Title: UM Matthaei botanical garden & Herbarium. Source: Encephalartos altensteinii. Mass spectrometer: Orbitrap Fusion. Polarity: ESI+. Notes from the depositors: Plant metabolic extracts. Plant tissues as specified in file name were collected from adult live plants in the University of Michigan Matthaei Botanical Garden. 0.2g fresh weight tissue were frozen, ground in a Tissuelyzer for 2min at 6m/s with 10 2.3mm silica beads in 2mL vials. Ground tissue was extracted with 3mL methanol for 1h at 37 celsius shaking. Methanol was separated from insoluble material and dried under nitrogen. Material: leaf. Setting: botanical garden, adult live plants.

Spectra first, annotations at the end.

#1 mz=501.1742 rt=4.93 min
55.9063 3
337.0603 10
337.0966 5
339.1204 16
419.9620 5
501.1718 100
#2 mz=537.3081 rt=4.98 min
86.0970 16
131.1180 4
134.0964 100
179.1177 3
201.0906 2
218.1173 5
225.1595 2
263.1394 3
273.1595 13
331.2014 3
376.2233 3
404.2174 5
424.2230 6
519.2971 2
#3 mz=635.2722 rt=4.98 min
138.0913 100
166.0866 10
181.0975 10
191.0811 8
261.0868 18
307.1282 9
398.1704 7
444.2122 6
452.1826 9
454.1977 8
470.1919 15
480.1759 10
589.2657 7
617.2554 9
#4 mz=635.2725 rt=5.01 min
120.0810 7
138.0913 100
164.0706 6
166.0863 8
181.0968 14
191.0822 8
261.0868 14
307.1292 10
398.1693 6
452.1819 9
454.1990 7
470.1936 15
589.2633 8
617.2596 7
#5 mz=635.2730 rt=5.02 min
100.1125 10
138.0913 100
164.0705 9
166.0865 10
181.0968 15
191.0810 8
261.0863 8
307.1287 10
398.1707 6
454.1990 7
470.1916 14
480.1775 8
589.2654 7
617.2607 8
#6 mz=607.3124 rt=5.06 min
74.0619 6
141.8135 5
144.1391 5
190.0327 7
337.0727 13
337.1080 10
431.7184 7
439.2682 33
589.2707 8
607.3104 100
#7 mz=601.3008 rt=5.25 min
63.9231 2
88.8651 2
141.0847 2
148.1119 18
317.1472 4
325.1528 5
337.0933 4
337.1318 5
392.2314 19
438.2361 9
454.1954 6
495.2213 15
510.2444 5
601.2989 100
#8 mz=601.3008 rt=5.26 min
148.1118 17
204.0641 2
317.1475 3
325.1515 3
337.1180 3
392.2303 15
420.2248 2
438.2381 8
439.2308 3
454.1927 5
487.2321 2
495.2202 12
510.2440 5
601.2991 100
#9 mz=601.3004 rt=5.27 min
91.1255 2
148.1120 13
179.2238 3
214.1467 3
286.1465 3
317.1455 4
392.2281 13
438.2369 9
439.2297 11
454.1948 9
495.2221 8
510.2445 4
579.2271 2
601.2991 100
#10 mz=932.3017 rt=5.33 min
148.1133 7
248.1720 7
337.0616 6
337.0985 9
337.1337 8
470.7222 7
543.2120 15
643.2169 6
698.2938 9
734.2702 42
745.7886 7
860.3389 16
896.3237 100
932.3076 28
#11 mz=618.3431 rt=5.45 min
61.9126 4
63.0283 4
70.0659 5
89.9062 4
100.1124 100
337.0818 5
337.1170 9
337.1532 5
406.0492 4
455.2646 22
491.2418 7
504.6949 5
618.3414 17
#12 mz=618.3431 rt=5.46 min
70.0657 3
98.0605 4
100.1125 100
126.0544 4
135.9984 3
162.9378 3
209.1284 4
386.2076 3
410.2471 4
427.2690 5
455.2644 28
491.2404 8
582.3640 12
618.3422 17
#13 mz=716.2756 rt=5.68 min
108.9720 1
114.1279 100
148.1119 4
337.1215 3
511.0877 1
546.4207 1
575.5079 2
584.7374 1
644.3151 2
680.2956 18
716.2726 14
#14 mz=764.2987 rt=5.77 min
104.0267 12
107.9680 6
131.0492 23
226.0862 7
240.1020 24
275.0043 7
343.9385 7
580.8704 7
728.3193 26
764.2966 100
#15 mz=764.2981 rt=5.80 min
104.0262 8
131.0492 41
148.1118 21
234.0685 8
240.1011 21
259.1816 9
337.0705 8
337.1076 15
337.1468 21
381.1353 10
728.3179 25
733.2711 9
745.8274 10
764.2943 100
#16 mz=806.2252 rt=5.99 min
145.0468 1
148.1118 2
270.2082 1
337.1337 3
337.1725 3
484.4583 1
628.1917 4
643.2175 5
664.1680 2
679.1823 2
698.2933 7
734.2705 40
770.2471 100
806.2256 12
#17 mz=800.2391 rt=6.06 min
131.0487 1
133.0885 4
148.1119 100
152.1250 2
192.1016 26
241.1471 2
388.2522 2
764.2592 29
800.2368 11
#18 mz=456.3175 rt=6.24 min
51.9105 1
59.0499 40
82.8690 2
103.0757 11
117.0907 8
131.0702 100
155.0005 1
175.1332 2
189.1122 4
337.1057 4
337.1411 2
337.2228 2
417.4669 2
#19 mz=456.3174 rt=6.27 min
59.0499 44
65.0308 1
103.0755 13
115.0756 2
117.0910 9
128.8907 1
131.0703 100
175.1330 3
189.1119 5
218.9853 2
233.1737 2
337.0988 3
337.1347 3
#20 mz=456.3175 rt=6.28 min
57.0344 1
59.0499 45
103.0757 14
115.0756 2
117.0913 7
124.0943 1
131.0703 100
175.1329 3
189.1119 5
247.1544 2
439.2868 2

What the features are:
1 (501.1742): Unknown.
2 (537.3081): Ion C30H41N4O5+, likely [M+H]+ of C30H40N4O5; structure open.
Peak formulas, by exact mass: 86.0970 C5H12N+ | 131.1180 C6H15N2O+ | 134.0964 C9H12N+ | 218.1173 C13H16NO2+ | 273.1595 C16H21N2O2+ | 404.2174 C21H30N3O5+ | 424.2230 C24H30N3O4+
3 (635.2722): Ion C33H39N4O9+, likely [M+H]+ of C33H38N4O9; structure open.
Peak formulas, by exact mass: 138.0913 C8H12NO+ | 166.0866 C9H12NO2+ | 181.0975 C9H13N2O2+ | 191.0811 C10H11N2O2+ | 261.0868 C13H13N2O4+ | 307.1282 C15H19N2O5+ | 398.1704 C21H24N3O5+ | 444.2122 C23H30N3O6+ | 452.1826 C24H26N3O6+ | 454.1977 C24H28N3O6+ | 470.1919 C24H28N3O7+ | 480.1759 C25H26N3O7+ | 589.2657 C32H37N4O7+ loss of CH2O2
4 (635.2725): Ion C33H39N4O9+, likely [M+H]+ of C33H38N4O9; structure open. Class: Tetrapyrroles and derivatives.
Peak formulas, by exact mass: 120.0810 C8H10N+ | 138.0913 C8H12NO+ | 164.0706 C9H10NO2+ | 166.0863 C9H12NO2+ | 181.0968 C9H13N2O2+ | 191.0822 C10H11N2O2+ | 261.0868 C13H13N2O4+ | 307.1292 C15H19N2O5+ | 452.1819 C24H26N3O6+ | 470.1936 C24H28N3O7+ | 589.2633 C32H37N4O7+ loss of CH2O2 | 617.2596 C33H37N4O8+ loss of H2O
5 (635.2730): Ion C33H39N4O9+, likely [M+H]+ of C33H38N4O9; structure open.
Peak formulas, by exact mass: 100.1125 C6H14N+ | 138.0913 C8H12NO+ | 164.0705 C9H10NO2+ | 166.0865 C9H12NO2+ | 181.0968 C9H13N2O2+ | 191.0810 C10H11N2O2+ | 261.0863 C13H13N2O4+ | 307.1287 C15H19N2O5+ | 398.1707 C21H24N3O5+ | 470.1916 C24H28N3O7+ | 480.1775 C25H26N3O7+ | 589.2654 C32H37N4O7+ loss of CH2O2 | 617.2607 C33H37N4O8+ loss of H2O
6 (607.3124): No confident match or formula.
7 (601.3008): No confident match or formula.
8 (601.3008): Unassigned.
9 (601.3004): Unknown.
10 (932.3017): Unassigned.
11 (618.3431): Unassigned.
12 (618.3431): Unassigned.
13 (716.2756): Unknown.
14 (764.2987): No confident match or formula.
15 (764.2981): Not annotated.
16 (806.2252): Unassigned.
17 (800.2391): No confident match or formula.
18 (456.3175): Ion C21H46NO9+, likely [M+NH4]+ of C21H42O9; structure open.
Possible structures for C21H42O9 [M+NH4]+ (probability): 0.15 CC(O)COC(C)COC(C)COC(C)COC(C)COC(C)COC(C)C(=O)O (in silico) | 0.05 CC(O)COC(C)COC(C)COC(C)COC(C)COC(C)COCCC(=O)O | 0.80 none of these
Peak formulas, by exact mass: 59.0499 C3H7O+ | 103.0757 C5H11O2+ | 117.0907 C6H13O2+ | 131.0702 C6H11O3+
19 (456.3174): Ion C21H46NO9+, likely [M+NH4]+ of C21H42O9; structure open.
Possible structures for C21H42O9 [M+NH4]+ (probability): 0.15 CC(O)COC(C)COC(C)COC(C)COC(C)COC(C)COC(C)C(=O)O (in silico) | 0.05 CC(O)COC(C)COC(C)COC(C)COC(C)COC(C)COCCC(=O)O | 0.80 none of these
Peak formulas, by exact mass: 59.0499 C3H7O+ | 103.0755 C5H11O2+ | 117.0910 C6H13O2+ | 131.0703 C6H11O3+ | 189.1119 C9H17O4+
20 (456.3175): Ion C21H46NO9+, likely [M+NH4]+ of C21H42O9; structure open. Class: Organooxygen compounds.
Possible structures for C21H42O9 [M+NH4]+ (probability): 0.15 CC(O)COC(C)COC(C)COC(C)COC(C)COC(C)COC(C)C(=O)O (in silico) | 0.05 CC(O)COC(C)COC(C)COC(C)COC(C)COC(C)COCCC(=O)O | 0.80 none of these
Peak formulas, by exact mass: 59.0499 C3H7O+ | 103.0757 C5H11O2+ | 117.0913 C6H13O2+ | 131.0703 C6H11O3+ | 189.1119 C9H17O4+
